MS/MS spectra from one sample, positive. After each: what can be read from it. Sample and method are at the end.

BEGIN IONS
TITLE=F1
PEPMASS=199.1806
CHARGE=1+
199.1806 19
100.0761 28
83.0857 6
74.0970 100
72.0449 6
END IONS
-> C11H23N2O+; most likely C11H22N2O as [M+H]+. No structure assigned. Likely class: Organic carbonic acids and derivatives. Retention time: 157 s.
Fragment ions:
199.1806 = C11H23N2O+ (precursor)
100.0761 = C5H10NO+ (C6H13N lost)
83.0857 = C6H11+
74.0970 = C4H12N+
72.0449 = C3H6NO+
Structure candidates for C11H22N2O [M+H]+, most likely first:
0.20 3-cyclohexyl-1,1-diethylurea, CCN(CC)C(=O)NC1CCCCC1
0.80 something else

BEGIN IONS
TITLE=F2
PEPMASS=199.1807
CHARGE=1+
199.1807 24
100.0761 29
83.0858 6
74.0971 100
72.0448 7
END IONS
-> C11H23N2O+; most likely C11H22N2O as [M+H]+. No structure assigned. Likely class: Organic carbonic acids and derivatives. Retention time: 162 s.
Fragment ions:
199.1807 = C11H23N2O+ (precursor)
100.0761 = C5H10NO+ (C6H13N lost)
83.0858 = C6H11+
74.0971 = C4H12N+
72.0448 = C3H6NO+
Structure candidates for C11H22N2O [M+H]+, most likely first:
0.20 3-cyclohexyl-1,1-diethylurea, CCN(CC)C(=O)NC1CCCCC1
0.80 something else

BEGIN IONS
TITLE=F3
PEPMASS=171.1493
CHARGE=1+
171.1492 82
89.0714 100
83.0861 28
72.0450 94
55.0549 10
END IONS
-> C9H19N2O+; most likely C9H18N2O as [M+H]+. No structure assigned. Retention time: 154 s.
Fragment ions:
171.1492 = C9H19N2O+ (precursor)
89.0714 = C3H9N2O+ (C6H10 lost)
83.0861 = C6H11+ (C3H8N2O lost)
72.0450 = C3H6NO+ (C6H13N lost)
55.0549 = C4H7+
Structure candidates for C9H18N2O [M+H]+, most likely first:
0.24 3-Cyclohexyl-1,1-dimethylurea, CN(C)C(=O)NC1CCCCC1
0.76 something else

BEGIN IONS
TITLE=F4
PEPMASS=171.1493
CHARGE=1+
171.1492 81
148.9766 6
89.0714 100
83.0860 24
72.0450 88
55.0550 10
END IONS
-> C9H19N2O+; most likely C9H18N2O as [M+H]+. No structure assigned. Retention time: 138 s.
Fragment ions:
171.1492 = C9H19N2O+ (precursor)
89.0714 = C3H9N2O+ (C6H10 lost)
83.0860 = C6H11+ (C3H8N2O lost)
72.0450 = C3H6NO+ (C6H13N lost)
55.0550 = C4H7+
Structure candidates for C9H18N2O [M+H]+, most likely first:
0.24 3-Cyclohexyl-1,1-dimethylurea, CN(C)C(=O)NC1CCCCC1
0.76 something else

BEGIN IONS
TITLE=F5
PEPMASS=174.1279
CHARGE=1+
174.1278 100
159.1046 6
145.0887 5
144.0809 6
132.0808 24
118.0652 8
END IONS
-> 2,2,4-Trimethyl-1,2-dihydroquinoline, C12H15N, [M+H]+, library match (level 2). SMILES CC1=CC(C)(C)Nc2ccccc21. Belongs to Quinolines and derivatives. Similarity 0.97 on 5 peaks. Retention time: 171 s.
Fragment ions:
174.1278 = C12H16N+ (precursor)
159.1046 = C11H13N+•
145.0887 = C10H11N+•
144.0809 = C10H10N+ (C2H6 lost)
132.0808 = C9H10N+ (C3H6 lost)
118.0652 = C8H8N+ (C4H8 lost)

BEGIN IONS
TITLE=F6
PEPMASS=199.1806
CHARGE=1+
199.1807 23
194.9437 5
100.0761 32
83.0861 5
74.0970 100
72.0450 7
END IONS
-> C11H23N2O+; most likely C11H22N2O as [M+H]+. No structure assigned. Likely class: Organic carbonic acids and derivatives. Retention time: 136 s.
Fragment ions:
199.1807 = C11H23N2O+ (precursor)
100.0761 = C5H10NO+ (C6H13N lost)
83.0861 = C6H11+
74.0970 = C4H12N+
72.0450 = C3H6NO+
Structure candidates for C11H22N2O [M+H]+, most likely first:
0.20 3-cyclohexyl-1,1-diethylurea, CCN(CC)C(=O)NC1CCCCC1
0.80 something else

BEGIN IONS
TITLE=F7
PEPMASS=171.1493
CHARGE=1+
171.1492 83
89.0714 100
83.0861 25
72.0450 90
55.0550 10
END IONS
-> C9H19N2O+; most likely C9H18N2O as [M+H]+. No structure assigned. Retention time: 127 s.
Fragment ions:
171.1492 = C9H19N2O+ (precursor)
89.0714 = C3H9N2O+ (C6H10 lost)
83.0861 = C6H11+ (C3H8N2O lost)
72.0450 = C3H6NO+ (C6H13N lost)
55.0550 = C4H7+
Structure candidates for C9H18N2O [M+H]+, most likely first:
0.24 3-Cyclohexyl-1,1-dimethylurea, CN(C)C(=O)NC1CCCCC1
0.76 something else

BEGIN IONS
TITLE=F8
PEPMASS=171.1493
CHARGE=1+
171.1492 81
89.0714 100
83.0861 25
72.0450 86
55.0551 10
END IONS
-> C9H19N2O+; most likely C9H18N2O as [M+H]+. No structure assigned. Retention time: 122 s.
Fragment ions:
171.1492 = C9H19N2O+ (precursor)
89.0714 = C3H9N2O+ (C6H10 lost)
83.0861 = C6H11+ (C3H8N2O lost)
72.0450 = C3H6NO+ (C6H13N lost)
55.0551 = C4H7+
Structure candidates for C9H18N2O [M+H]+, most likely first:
0.24 3-Cyclohexyl-1,1-dimethylurea, CN(C)C(=O)NC1CCCCC1
0.76 something else

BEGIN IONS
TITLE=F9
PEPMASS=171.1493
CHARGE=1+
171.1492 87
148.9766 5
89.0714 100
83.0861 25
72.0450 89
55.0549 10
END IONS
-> C9H19N2O+; most likely C9H18N2O as [M+H]+. No structure assigned. Retention time: 133 s.
Fragment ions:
171.1492 = C9H19N2O+ (precursor)
89.0714 = C3H9N2O+ (C6H10 lost)
83.0861 = C6H11+ (C3H8N2O lost)
72.0450 = C3H6NO+ (C6H13N lost)
55.0549 = C4H7+
Structure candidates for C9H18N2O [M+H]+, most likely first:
0.24 3-Cyclohexyl-1,1-dimethylurea, CN(C)C(=O)NC1CCCCC1
0.76 something else

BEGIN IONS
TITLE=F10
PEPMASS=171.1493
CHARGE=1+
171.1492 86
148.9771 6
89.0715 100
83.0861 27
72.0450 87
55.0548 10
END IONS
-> C9H19N2O+; most likely C9H18N2O as [M+H]+. No structure assigned. Retention time: 170 s.
Fragment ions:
171.1492 = C9H19N2O+ (precursor)
89.0715 = C3H9N2O+ (C6H10 lost)
83.0861 = C6H11+ (C3H8N2O lost)
72.0450 = C3H6NO+ (C6H13N lost)
55.0548 = C4H7+
Structure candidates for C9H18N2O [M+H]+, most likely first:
0.24 3-Cyclohexyl-1,1-dimethylurea, CN(C)C(=O)NC1CCCCC1
0.76 something else

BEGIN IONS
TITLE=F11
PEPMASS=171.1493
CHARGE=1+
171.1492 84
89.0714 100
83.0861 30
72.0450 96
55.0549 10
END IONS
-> C9H19N2O+; most likely C9H18N2O as [M+H]+. No structure assigned. Retention time: 111 s.
Fragment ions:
171.1492 = C9H19N2O+ (precursor)
89.0714 = C3H9N2O+ (C6H10 lost)
83.0861 = C6H11+ (C3H8N2O lost)
72.0450 = C3H6NO+ (C6H13N lost)
55.0549 = C4H7+
Structure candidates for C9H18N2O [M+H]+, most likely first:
0.24 3-Cyclohexyl-1,1-dimethylurea, CN(C)C(=O)NC1CCCCC1
0.76 something else

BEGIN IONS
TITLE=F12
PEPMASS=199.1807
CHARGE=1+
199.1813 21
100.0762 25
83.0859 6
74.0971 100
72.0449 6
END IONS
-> C11H23N2O+; most likely C11H22N2O as [M+H]+. No structure assigned. Likely class: Organic carbonic acids and derivatives. Retention time: 120 s.
Fragment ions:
199.1813 = C11H23N2O+ (precursor)
100.0762 = C5H10NO+ (C6H13N lost)
83.0859 = C6H11+
74.0971 = C4H12N+
72.0449 = C3H6NO+
Structure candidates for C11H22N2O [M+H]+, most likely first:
0.20 3-cyclohexyl-1,1-diethylurea, CCN(CC)C(=O)NC1CCCCC1
0.80 something else

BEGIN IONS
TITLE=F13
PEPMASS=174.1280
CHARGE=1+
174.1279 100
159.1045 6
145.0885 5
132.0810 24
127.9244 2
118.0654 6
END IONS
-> C12H16N+; most likely C12H15N as [M+H]+. No structure assigned. Retention time: 145 s.
Fragment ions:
174.1279 = C12H16N+ (precursor)
159.1045 = C11H13N+•
145.0885 = C10H11N+•
132.0810 = C9H10N+ (C3H6 lost)
118.0654 = C8H8N+ (C4H8 lost)
Structure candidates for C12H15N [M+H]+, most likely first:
0.48 2,2,4-Trimethyl-1,2-dihydroquinoline, CC1=CC(C)(C)Nc2ccccc21
0.52 something else

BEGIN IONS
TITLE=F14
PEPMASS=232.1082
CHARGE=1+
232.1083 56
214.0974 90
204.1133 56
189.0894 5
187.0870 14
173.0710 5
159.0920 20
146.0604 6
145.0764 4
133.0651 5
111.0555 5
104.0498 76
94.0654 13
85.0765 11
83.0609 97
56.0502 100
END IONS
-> 4-Formylaminoantipyrine, C12H13N3O2, [M+H]+, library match (level 2). SMILES Cc1c(NC=O)c(=O)n(-c2ccccc2)n1C Isomers are not excluded. Belongs to Organoheterocyclic compounds > Azoles. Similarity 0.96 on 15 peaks. Retention time: 157 s.
Fragment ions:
232.1083 = C12H14N3O2+ (precursor)
214.0974 = C12H12N3O+ (H2O lost)
204.1133 = C11H14N3O+ (CO lost)
187.0870 = C11H11N2O+ (CH3NO lost)
173.0710 = C10H9N2O+ (C2H5NO lost)
159.0920 = C10H11N2+ (C2H3NO2 lost)
146.0604 = C9H8NO+ (C3H6N2O lost)
145.0764 = C9H9N2+ (C3H5NO2 lost)
111.0555 = C5H7N2O+
104.0498 = C7H6N+
94.0654 = C6H8N+
85.0765 = C4H9N2+
83.0609 = C4H7N2+
56.0502 = C3H6N+

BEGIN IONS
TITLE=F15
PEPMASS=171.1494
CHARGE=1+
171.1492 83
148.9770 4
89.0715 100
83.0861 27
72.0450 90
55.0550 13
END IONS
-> C9H19N2O+; most likely C9H18N2O as [M+H]+. No structure assigned. Retention time: 143 s.
Fragment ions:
171.1492 = C9H19N2O+ (precursor)
89.0715 = C3H9N2O+ (C6H10 lost)
83.0861 = C6H11+ (C3H8N2O lost)
72.0450 = C3H6NO+ (C6H13N lost)
55.0550 = C4H7+
Structure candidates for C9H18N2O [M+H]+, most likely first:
0.24 3-Cyclohexyl-1,1-dimethylurea, CN(C)C(=O)NC1CCCCC1
0.76 something else

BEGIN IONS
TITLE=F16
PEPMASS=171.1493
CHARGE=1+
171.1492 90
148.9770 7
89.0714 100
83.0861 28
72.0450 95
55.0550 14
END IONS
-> C9H19N2O+; most likely C9H18N2O as [M+H]+. No structure assigned. Retention time: 148 s.
Fragment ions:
171.1492 = C9H19N2O+ (precursor)
89.0714 = C3H9N2O+ (C6H10 lost)
83.0861 = C6H11+ (C3H8N2O lost)
72.0450 = C3H6NO+ (C6H13N lost)
55.0550 = C4H7+
Structure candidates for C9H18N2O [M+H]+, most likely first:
0.24 3-Cyclohexyl-1,1-dimethylurea, CN(C)C(=O)NC1CCCCC1
0.76 something else

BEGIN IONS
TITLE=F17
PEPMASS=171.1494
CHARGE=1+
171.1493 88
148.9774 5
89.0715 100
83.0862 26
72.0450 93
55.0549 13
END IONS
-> C9H19N2O+; most likely C9H18N2O as [M+H]+. No structure assigned. Retention time: 164 s.
Fragment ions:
171.1493 = C9H19N2O+ (precursor)
89.0715 = C3H9N2O+ (C6H10 lost)
83.0862 = C6H11+ (C3H8N2O lost)
72.0450 = C3H6NO+ (C6H13N lost)
55.0549 = C4H7+
Structure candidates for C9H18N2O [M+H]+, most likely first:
0.24 3-Cyclohexyl-1,1-dimethylurea, CN(C)C(=O)NC1CCCCC1
0.76 something else

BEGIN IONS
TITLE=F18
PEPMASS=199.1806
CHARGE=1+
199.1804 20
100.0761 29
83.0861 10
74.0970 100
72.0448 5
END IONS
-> C11H23N2O+; most likely C11H22N2O as [M+H]+. No structure assigned. Likely class: Organic carbonic acids and derivatives. Retention time: 131 s.
Fragment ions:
199.1804 = C11H23N2O+ (precursor)
100.0761 = C5H10NO+ (C6H13N lost)
83.0861 = C6H11+
74.0970 = C4H12N+
72.0448 = C3H6NO+
Structure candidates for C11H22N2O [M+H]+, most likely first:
0.20 3-cyclohexyl-1,1-diethylurea, CCN(CC)C(=O)NC1CCCCC1
0.80 something else

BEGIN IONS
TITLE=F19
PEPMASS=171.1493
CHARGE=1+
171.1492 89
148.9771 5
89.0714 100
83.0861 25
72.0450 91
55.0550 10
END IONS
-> C9H19N2O+; most likely C9H18N2O as [M+H]+. No structure assigned. Retention time: 159 s.
Fragment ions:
171.1492 = C9H19N2O+ (precursor)
89.0714 = C3H9N2O+ (C6H10 lost)
83.0861 = C6H11+ (C3H8N2O lost)
72.0450 = C3H6NO+ (C6H13N lost)
55.0550 = C4H7+
Structure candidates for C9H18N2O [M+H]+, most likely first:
0.24 3-Cyclohexyl-1,1-dimethylurea, CN(C)C(=O)NC1CCCCC1
0.76 something else

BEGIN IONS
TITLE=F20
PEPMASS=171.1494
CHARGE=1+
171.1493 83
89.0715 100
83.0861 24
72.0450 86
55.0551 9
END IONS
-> C9H19N2O+; most likely C9H18N2O as [M+H]+. No structure assigned. Retention time: 117 s.
Fragment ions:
171.1493 = C9H19N2O+ (precursor)
89.0715 = C3H9N2O+ (C6H10 lost)
83.0861 = C6H11+ (C3H8N2O lost)
72.0450 = C3H6NO+ (C6H13N lost)
55.0551 = C4H7+
Structure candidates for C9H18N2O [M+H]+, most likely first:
0.24 3-Cyclohexyl-1,1-dimethylurea, CN(C)C(=O)NC1CCCCC1
0.76 something else

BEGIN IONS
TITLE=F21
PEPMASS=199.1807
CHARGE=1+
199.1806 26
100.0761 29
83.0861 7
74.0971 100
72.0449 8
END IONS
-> C11H23N2O+; most likely C11H22N2O as [M+H]+. No structure assigned. Likely class: Organic carbonic acids and derivatives. Retention time: 141 s.
Fragment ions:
199.1806 = C11H23N2O+ (precursor)
100.0761 = C5H10NO+ (C6H13N lost)
83.0861 = C6H11+
74.0971 = C4H12N+
72.0449 = C3H6NO+
Structure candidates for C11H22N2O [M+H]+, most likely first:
0.20 3-cyclohexyl-1,1-diethylurea, CCN(CC)C(=O)NC1CCCCC1
0.80 something else

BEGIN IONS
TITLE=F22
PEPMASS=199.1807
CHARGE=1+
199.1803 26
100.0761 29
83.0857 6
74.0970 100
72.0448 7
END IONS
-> C11H23N2O+; most likely C11H22N2O as [M+H]+. No structure assigned. Likely class: Organic carbonic acids and derivatives. Retention time: 109 s.
Fragment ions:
199.1803 = C11H23N2O+ (precursor)
100.0761 = C5H10NO+ (C6H13N lost)
83.0857 = C6H11+
74.0970 = C4H12N+
72.0448 = C3H6NO+
Structure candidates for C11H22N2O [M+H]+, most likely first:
0.20 3-cyclohexyl-1,1-diethylurea, CCN(CC)C(=O)NC1CCCCC1
0.80 something else

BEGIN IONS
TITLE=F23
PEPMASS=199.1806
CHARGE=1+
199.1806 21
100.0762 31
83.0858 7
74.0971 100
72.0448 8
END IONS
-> C11H23N2O+; most likely C11H22N2O as [M+H]+. No structure assigned. Likely class: Organic carbonic acids and derivatives. Retention time: 115 s.
Fragment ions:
199.1806 = C11H23N2O+ (precursor)
100.0762 = C5H10NO+ (C6H13N lost)
83.0858 = C6H11+
74.0971 = C4H12N+
72.0448 = C3H6NO+
Structure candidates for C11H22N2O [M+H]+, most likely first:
0.20 3-cyclohexyl-1,1-diethylurea, CCN(CC)C(=O)NC1CCCCC1
0.80 something else

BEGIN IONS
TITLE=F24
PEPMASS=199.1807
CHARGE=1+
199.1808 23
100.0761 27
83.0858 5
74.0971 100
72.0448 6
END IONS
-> C11H23N2O+; most likely C11H22N2O as [M+H]+. No structure assigned. Likely class: Organic carbonic acids and derivatives. Retention time: 126 s.
Fragment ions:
199.1808 = C11H23N2O+ (precursor)
100.0761 = C5H10NO+ (C6H13N lost)
83.0858 = C6H11+
74.0971 = C4H12N+
72.0448 = C3H6NO+
Structure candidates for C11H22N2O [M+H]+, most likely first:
0.20 3-cyclohexyl-1,1-diethylurea, CCN(CC)C(=O)NC1CCCCC1
0.80 something else

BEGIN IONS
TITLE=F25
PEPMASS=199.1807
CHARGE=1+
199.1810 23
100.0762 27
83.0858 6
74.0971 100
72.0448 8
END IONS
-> C11H23N2O+; most likely C11H22N2O as [M+H]+. No structure assigned. Likely class: Organic carbonic acids and derivatives. Retention time: 167 s.
Fragment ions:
199.1810 = C11H23N2O+ (precursor)
100.0762 = C5H10NO+ (C6H13N lost)
83.0858 = C6H11+
74.0971 = C4H12N+
72.0448 = C3H6NO+
Structure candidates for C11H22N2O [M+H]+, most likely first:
0.20 3-cyclohexyl-1,1-diethylurea, CCN(CC)C(=O)NC1CCCCC1
0.80 something else

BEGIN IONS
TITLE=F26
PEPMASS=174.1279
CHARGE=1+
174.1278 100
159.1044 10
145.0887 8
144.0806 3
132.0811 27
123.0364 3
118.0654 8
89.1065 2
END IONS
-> C12H15N, seen as [M+H]+. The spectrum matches 2,2,4-Trimethyl-1,2-dihydroquinoline, c1cccc2c1NC(C)(C)C=C2C (MSI level 2). Compound class: Organoheterocyclic compounds > Quinolines and derivatives. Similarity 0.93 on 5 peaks. Retention time: 150 s.
Fragment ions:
174.1278 = C12H16N+ (precursor)
159.1044 = C11H13N+•
145.0887 = C10H11N+•
144.0806 = C10H10N+ (C2H6 lost)
132.0811 = C9H10N+ (C3H6 lost)
118.0654 = C8H8N+ (C4H8 lost)

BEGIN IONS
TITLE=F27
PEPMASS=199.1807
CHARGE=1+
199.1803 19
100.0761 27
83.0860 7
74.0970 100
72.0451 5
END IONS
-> C11H23N2O+; most likely C11H22N2O as [M+H]+. No structure assigned. Likely class: Organic carbonic acids and derivatives. Retention time: 147 s.
Fragment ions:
199.1803 = C11H23N2O+ (precursor)
100.0761 = C5H10NO+ (C6H13N lost)
83.0860 = C6H11+
74.0970 = C4H12N+
72.0451 = C3H6NO+
Structure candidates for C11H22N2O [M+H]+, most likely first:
0.20 3-cyclohexyl-1,1-diethylurea, CCN(CC)C(=O)NC1CCCCC1
0.80 something else

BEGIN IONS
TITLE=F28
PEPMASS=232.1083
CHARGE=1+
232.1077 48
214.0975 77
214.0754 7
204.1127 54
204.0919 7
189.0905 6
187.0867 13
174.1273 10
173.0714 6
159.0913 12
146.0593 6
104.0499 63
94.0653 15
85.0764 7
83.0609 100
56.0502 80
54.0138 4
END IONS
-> [M+H]+, C12H13N3O2, Cc1c(NC=O)c(=O)n(-c2ccccc2)n1C, 4-Formylaminoantipyrine [level 2]. Belongs to Azoles. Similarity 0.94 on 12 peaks. Retention time: 147 s.
Fragment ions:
232.1077 = C12H14N3O2+ (precursor)
214.0975 = C12H12N3O+ (H2O lost)
204.1127 = C11H14N3O+ (CO lost)
187.0867 = C11H11N2O+ (CH3NO lost)
173.0714 = C10H9N2O+ (C2H5NO lost)
159.0913 = C10H11N2+ (C2H3NO2 lost)
146.0593 = C9H8NO+ (C3H6N2O lost)
104.0499 = C7H6N+
94.0653 = C6H8N+
85.0764 = C4H9N2+
83.0609 = C4H7N2+
56.0502 = C3H6N+

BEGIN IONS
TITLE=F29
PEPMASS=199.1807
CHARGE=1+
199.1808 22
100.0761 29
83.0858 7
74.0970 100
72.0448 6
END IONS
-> C11H23N2O+; most likely C11H22N2O as [M+H]+. No structure assigned. Likely class: Organic carbonic acids and derivatives. Retention time: 152 s.
Fragment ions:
199.1808 = C11H23N2O+ (precursor)
100.0761 = C5H10NO+ (C6H13N lost)
83.0858 = C6H11+
74.0970 = C4H12N+
72.0448 = C3H6NO+
Structure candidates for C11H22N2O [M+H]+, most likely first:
0.20 3-cyclohexyl-1,1-diethylurea, CCN(CC)C(=O)NC1CCCCC1
0.80 something else

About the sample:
Source given for the study: environmental samples
Acquired on: Q Exactive HF
Preparation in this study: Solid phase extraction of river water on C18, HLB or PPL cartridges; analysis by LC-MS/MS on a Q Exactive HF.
Extract: C18 solid phase extraction
Material: river water dissolved organic matter
Study: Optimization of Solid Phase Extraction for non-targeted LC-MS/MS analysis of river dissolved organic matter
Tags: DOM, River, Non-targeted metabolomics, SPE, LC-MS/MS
